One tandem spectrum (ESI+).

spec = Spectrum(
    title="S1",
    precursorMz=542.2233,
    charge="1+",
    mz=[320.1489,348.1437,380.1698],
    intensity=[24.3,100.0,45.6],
    ion=["C17H22NO5+","C18H22NO6+","C19H26NO7+"]
)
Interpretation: C25H36NO12+; most likely C25H35NO12 as [M+H]+. No structure assigned. Retention time: 307 s.

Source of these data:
Species: Ptelea trifoliata
Mass spectrometer: Orbitrap Fusion
Study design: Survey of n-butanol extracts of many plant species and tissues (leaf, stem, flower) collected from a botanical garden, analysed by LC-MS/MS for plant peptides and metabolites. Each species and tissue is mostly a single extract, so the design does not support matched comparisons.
Material: leaf
Setting: botanical garden, adult live plants
Data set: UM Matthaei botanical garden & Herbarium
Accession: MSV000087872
